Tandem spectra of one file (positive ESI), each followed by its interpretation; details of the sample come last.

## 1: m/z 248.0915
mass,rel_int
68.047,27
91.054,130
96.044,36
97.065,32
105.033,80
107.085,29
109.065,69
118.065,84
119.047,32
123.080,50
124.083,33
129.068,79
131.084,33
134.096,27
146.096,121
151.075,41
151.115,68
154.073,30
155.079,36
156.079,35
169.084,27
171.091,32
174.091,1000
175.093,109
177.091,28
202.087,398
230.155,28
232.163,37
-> The ion is C13H14NO4+. Estimated probability 0.99. Elutes at 2.8 min.

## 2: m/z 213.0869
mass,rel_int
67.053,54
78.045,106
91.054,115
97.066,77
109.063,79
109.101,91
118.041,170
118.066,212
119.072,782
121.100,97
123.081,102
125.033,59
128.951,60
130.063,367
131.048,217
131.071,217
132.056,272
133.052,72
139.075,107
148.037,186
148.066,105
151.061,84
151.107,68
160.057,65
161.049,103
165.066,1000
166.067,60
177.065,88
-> The ion is C9H13N2O4+. Another ion of the same compound would help confirm this. Estimated probability 0.98. Elutes at 0.5 min.

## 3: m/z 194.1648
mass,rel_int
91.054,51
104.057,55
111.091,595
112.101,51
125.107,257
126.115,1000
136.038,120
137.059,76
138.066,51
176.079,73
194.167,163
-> Fragment formulas: 125.107 C7H13N2+, 111.091 C6H11N2+. The ion is C11H20N3+. Estimated probability 0.99. Elutes at 1.4 min.

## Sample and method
Organism or sample type: Fungi
Instrument: impact HD
Preparation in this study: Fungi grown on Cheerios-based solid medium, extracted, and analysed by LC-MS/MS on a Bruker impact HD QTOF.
Material: fungal culture extract
Medium: Cheerios-based medium
Project: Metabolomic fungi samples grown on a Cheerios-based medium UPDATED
